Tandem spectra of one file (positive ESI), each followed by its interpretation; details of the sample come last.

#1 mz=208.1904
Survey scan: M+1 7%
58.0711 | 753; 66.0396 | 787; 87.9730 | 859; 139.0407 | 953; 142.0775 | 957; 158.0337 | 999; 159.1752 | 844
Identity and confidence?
Unassigned. tR 39.3 min.

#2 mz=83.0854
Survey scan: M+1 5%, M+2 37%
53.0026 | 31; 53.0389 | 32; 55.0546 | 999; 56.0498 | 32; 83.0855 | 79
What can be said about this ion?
Ion formula C6H11+; adduct and structure open. Possibly formed in the source. tR 39.2 min.
Fragment ions: 83.0855 C6H11+ precursor; 55.0546 C4H7+ loss of C2H4

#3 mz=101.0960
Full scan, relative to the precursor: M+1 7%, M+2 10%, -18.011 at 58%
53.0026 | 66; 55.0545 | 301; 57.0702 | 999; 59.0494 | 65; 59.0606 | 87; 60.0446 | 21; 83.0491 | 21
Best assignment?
Ion C6H13O+, likely [M+H]+ of C6H12O; structure open. Likely class: Organooxygen compounds. tR 39.1 min.
Fragment ions: 59.0494 C3H7O+ loss of C3H6; 57.0702 C4H9+ loss of C2H4O; 55.0545 C4H7+ loss of C2H6O
Structure candidates, most likely first: n-Butyl vinyl ether, C=COCCCC as [M+H]+, p=16%; 2-Butoxyethanol, CCCCOCCO as [M+H-H2O]+, p=4%; 1-ethenoxy-2-methylpropane, C=COCC(C)C as [M+H]+, p=4%; 3-methylpentanal, CCC(C)CC=O as [M+H]+, p=3%; 3,3-Dimethylbutyraldehyde, CC(C)(C)CC=O as [M+H]+, p=3%; none of these, p=70%

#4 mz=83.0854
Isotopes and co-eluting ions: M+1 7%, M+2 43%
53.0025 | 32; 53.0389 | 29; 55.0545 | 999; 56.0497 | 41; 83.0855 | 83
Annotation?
Ion formula C6H11+; adduct and structure open. Possibly formed in the source. tR 39.3 min.
Fragment ions: 83.0855 C6H11+ precursor; 55.0545 C4H7+ loss of C2H4

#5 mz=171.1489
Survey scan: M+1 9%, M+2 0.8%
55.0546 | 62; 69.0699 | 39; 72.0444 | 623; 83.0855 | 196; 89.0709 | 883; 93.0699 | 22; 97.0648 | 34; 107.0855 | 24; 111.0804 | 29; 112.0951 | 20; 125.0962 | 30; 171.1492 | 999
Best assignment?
Ion C9H19N2O+, likely [M+H]+ of C9H18N2O; structure open. tR 39.0 min.
Fragment ions: 171.1492 C9H19N2O+ precursor; 89.0709 C3H9N2O+ loss of C6H10; 83.0855 C6H11+ loss of C3H8N2O; 72.0444 C3H6NO+ loss of C6H13N; 69.0699 C5H9+; 55.0546 C4H7+
Structure candidates for C9H18N2O [M+H]+, most likely first: 3-Cyclohexyl-1,1-dimethylurea, CN(C)C(=O)NC1CCCCC1, p=49%; none of these, p=51%

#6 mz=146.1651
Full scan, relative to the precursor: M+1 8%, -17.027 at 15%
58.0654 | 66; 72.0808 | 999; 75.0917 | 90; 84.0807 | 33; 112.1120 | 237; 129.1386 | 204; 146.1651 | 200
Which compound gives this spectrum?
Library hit: spermidine; C7H19N3; [M+H]+; NCCCCNCCCN. (Organic nitrogen compounds / Organonitrogen compounds). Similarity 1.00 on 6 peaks. tR 39.2 min.
Fragment ions: 146.1651 C7H20N3+ precursor; 129.1386 C7H17N2+ loss of NH3; 75.0917 C3H11N2+ loss of C4H9N; 72.0808 C4H10N+ (*CCCCN); 58.0654 C3H8N+ loss of C4H12N2

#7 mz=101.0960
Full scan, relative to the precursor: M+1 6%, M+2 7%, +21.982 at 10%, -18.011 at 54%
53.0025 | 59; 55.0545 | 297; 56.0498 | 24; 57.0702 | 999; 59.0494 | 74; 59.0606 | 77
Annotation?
Ion C6H13O+, likely [M+H]+ of C6H12O; structure open. Likely class: Organooxygen compounds. tR 39.4 min.
Fragment ions: 59.0494 C3H7O+ loss of C3H6; 57.0702 C4H9+ loss of C2H4O; 55.0545 C4H7+ loss of C2H6O
Structure candidates, most likely first: n-Butyl vinyl ether, C=COCCCC as [M+H]+, p=16%; 2-Butoxyethanol, CCCCOCCO as [M+H-H2O]+, p=4%; 1-ethenoxy-2-methylpropane, C=COCC(C)C as [M+H]+, p=4%; 3-methylpentanal, CCC(C)CC=O as [M+H]+, p=3%; 3,3-Dimethylbutyraldehyde, CC(C)(C)CC=O as [M+H]+, p=3%; none of these, p=70%

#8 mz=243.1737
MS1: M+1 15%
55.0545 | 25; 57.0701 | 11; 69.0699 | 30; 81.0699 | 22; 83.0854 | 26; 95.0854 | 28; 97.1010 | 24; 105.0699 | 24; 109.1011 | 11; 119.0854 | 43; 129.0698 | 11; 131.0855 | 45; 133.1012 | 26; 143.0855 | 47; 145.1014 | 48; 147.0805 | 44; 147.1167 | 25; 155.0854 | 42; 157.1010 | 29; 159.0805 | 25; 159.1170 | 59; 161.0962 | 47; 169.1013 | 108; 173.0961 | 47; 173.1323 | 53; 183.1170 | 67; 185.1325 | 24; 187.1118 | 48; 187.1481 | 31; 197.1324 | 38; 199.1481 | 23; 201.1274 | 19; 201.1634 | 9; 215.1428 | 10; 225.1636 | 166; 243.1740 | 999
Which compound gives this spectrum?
Ion formula C17H23O+; adduct and structure open. tR 39.2 min.
Fragment ions: 243.1740 C17H23O+ precursor; 225.1636 C17H21+ loss of H2O; 215.1428 C15H19O+ loss of C2H4; 201.1634 C15H21+ loss of C2H2O; 201.1274 C14H17O+ loss of C3H6; 199.1481 C15H19+ loss of C2H4O; 197.1324 C15H17+ loss of C2H6O; 187.1481 C14H19+ loss of C3H4O; 187.1118 C13H15O+ loss of C4H8; 185.1325 C14H17+ loss of C3H6O; 183.1170 C14H15+ loss of C3H8O; 173.1323 C13H17+ loss of C4H6O; 173.0961 C12H13O+ loss of C5H10; 169.1013 C13H13+ loss of C4H10O; 161.0962 C11H13O+ loss of C6H10; 159.1170 C12H15+ loss of C5H8O; 159.0805 C11H11O+ loss of C6H12; 157.1010 C12H13+ loss of C5H10O; 155.0854 C12H11+ loss of C5H12O; 147.1167 C11H15+ loss of C6H8O; 147.0805 C10H11O+ loss of C7H12; 145.1014 C11H13+ loss of C6H10O; 143.0855 C11H11+; 133.1012 C10H13+; 131.0855 C10H11+; 129.0698 C10H9+; 119.0854 C9H11+; 109.1011 C8H13+; 105.0699 C8H9+; 97.1010 C7H13+; 95.0854 C7H11+; 83.0854 C6H11+; 81.0699 C6H9+; 69.0699 C5H9+; 57.0701 C4H9+; 55.0545 C4H7+
Structure candidates, most likely first: falcarindiol, C=CC(O)C#CC#CC(O)C=CCCCCCCC as [M+H-H2O]+, p=8%; 1,1,4a,6-tetramethyl-2,3,4,9a-tetrahydrofluoren-9-one, Cc1ccc2c(c1)C1(C)CCCC(C)(C)C1C2=O as [M+H]+, p=5%; none of these, p=87%

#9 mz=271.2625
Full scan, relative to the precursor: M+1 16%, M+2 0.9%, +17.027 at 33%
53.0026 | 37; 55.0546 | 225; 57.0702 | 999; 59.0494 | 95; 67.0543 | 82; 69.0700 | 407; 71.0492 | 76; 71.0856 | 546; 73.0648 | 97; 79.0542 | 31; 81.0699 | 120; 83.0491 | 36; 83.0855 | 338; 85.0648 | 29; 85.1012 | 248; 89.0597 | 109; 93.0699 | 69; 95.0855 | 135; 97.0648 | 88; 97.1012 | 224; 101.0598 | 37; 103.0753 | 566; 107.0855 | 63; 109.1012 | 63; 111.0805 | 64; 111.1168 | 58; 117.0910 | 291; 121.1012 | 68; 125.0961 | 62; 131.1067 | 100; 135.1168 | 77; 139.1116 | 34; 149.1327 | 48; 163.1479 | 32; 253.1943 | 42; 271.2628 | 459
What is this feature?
Ion formula C17H35O2+; adduct and structure open. Likely class: Fatty Acyls. tR 39.3 min.
Fragment ions: 271.2628 C17H35O2+ precursor; 149.1327 C11H17+; 135.1168 C10H15+; 131.1067 C7H15O2+; 125.0961 C8H13O+; 121.1012 C9H13+; 117.0910 C6H13O2+; 111.1168 C8H15+; 111.0805 C7H11O+; 109.1012 C8H13+; 107.0855 C8H11+; 103.0753 C5H11O2+; 97.1012 C7H13+; 97.0648 C6H9O+; 95.0855 C7H11+; 93.0699 C7H9+; 85.1012 C6H13+; 83.0855 C6H11+; 81.0699 C6H9+; 73.0648 C4H9O+; 71.0856 C5H11+; 71.0492 C4H7O+; 69.0700 C5H9+; 67.0543 C5H7+; 59.0494 C3H7O+; 57.0702 C4H9+; 55.0546 C4H7+

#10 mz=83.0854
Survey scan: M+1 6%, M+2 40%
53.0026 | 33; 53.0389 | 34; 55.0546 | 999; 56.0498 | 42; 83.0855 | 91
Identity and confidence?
Ion formula C6H11+; adduct and structure open. Possibly formed in the source. tR 39.1 min.
Fragment ions: 83.0855 C6H11+ precursor; 55.0546 C4H7+ loss of C2H4

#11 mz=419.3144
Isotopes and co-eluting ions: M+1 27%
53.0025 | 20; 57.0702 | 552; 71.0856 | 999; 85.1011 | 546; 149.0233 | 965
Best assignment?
Formula only (level 4): ion C26H43O4+; adduct uncertain. tR 39.2 min.
Fragment ions: 149.0233 C8H5O3+; 85.1011 C6H13+; 71.0856 C5H11+; 57.0702 C4H9+

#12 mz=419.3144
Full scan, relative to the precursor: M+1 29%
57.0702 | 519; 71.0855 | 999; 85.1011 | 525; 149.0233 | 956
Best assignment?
The ion is best explained as C26H43O4+. tR 39.4 min.
Fragment ions: 149.0233 C8H5O3+; 85.1011 C6H13+; 71.0855 C5H11+; 57.0702 C4H9+

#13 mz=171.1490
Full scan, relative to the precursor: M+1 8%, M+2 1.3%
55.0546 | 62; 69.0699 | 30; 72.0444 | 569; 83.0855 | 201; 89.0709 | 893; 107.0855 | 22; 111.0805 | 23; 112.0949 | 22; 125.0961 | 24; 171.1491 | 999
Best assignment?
Ion C9H19N2O+, likely [M+H]+ of C9H18N2O; structure open. tR 39.1 min.
Fragment ions: 171.1491 C9H19N2O+ precursor; 89.0709 C3H9N2O+ loss of C6H10; 83.0855 C6H11+ loss of C3H8N2O; 72.0444 C3H6NO+ loss of C6H13N; 55.0546 C4H7+
Structure candidates for C9H18N2O [M+H]+, most likely first: 3-Cyclohexyl-1,1-dimethylurea, CN(C)C(=O)NC1CCCCC1, p=28%; none of these, p=72%

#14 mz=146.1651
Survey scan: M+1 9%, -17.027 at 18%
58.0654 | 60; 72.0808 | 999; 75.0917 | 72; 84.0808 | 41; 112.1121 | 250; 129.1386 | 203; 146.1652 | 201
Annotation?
Putatively spermidine (C7H19N3, [M+H]+): NCCCCNCCCN. (Organic nitrogen compounds > Organonitrogen compounds). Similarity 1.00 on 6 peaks. tR 39.3 min.
Fragment ions: 146.1652 C7H20N3+ precursor; 129.1386 C7H17N2+ loss of NH3; 75.0917 C3H11N2+ loss of C4H9N; 72.0808 C4H10N+ (*CCCCN); 58.0654 C3H8N+ loss of C4H12N2

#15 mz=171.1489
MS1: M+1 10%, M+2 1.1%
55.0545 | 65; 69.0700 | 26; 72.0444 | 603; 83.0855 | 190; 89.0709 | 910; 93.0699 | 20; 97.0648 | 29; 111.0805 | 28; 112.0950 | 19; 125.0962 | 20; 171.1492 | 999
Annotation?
Ion C9H19N2O+, likely [M+H]+ of C9H18N2O; structure open. tR 39.3 min.
Fragment ions: 171.1492 C9H19N2O+ precursor; 89.0709 C3H9N2O+ loss of C6H10; 83.0855 C6H11+ loss of C3H8N2O; 72.0444 C3H6NO+ loss of C6H13N; 55.0545 C4H7+
Structure candidates for C9H18N2O [M+H]+, most likely first: 3-Cyclohexyl-1,1-dimethylurea, CN(C)C(=O)NC1CCCCC1, p=49%; none of these, p=51%

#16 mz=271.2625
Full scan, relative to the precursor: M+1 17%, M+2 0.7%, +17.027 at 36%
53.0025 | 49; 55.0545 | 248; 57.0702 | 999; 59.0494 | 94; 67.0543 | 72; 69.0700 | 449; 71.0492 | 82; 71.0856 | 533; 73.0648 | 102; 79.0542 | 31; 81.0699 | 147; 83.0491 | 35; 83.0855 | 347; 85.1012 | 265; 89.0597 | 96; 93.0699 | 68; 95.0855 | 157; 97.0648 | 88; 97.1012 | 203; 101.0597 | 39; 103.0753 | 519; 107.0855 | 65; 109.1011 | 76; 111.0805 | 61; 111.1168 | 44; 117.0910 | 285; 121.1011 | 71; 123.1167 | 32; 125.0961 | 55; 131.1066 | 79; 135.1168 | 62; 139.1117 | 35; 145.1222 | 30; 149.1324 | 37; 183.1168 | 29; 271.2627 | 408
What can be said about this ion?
Ion formula C17H35O2+; adduct and structure open. Likely class: Fatty Acyls. tR 39.1 min.
Fragment ions: 271.2627 C17H35O2+ precursor; 135.1168 C10H15+; 131.1066 C7H15O2+; 125.0961 C8H13O+; 121.1011 C9H13+; 117.0910 C6H13O2+; 111.1168 C8H15+; 111.0805 C7H11O+; 109.1011 C8H13+; 107.0855 C8H11+; 103.0753 C5H11O2+; 97.1012 C7H13+; 97.0648 C6H9O+; 95.0855 C7H11+; 93.0699 C7H9+; 85.1012 C6H13+; 83.0855 C6H11+; 81.0699 C6H9+; 73.0648 C4H9O+; 71.0856 C5H11+; 71.0492 C4H7O+; 69.0700 C5H9+; 67.0543 C5H7+; 59.0494 C3H7O+; 57.0702 C4H9+; 55.0545 C4H7+

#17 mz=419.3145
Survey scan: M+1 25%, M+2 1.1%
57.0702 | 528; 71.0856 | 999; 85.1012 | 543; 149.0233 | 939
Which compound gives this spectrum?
Precursor ion composition C26H43O4+; no structure assigned. tR 39.1 min.
Fragment ions: 149.0233 C8H5O3+; 85.1012 C6H13+; 71.0856 C5H11+; 57.0702 C4H9+

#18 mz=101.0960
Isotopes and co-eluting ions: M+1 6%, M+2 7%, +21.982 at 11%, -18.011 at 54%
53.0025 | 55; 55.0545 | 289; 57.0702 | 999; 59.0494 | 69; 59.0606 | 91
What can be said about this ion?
Ion C6H13O+, likely [M+H]+ of C6H12O; structure open. Likely class: Organooxygen compounds. tR 39.2 min.
Fragment ions: 59.0494 C3H7O+ loss of C3H6; 57.0702 C4H9+ loss of C2H4O; 55.0545 C4H7+ loss of C2H6O
Structure candidates, most likely first: n-Butyl vinyl ether, C=COCCCC as [M+H]+, p=16%; 2-Butoxyethanol, CCCCOCCO as [M+H-H2O]+, p=4%; 1-ethenoxy-2-methylpropane, C=COCC(C)C as [M+H]+, p=4%; 3-methylpentanal, CCC(C)CC=O as [M+H]+, p=3%; 3,3-Dimethylbutyraldehyde, CC(C)(C)CC=O as [M+H]+, p=3%; none of these, p=70%

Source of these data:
Source: Mus musculus
Acquired on: Thermo Exactive Plus Orbitrap
Time: 9 h
Material: bone marrow-derived macrophages
Genotype: wild type
Treatment: cystine starvation
Method: HILIC, positive mode
This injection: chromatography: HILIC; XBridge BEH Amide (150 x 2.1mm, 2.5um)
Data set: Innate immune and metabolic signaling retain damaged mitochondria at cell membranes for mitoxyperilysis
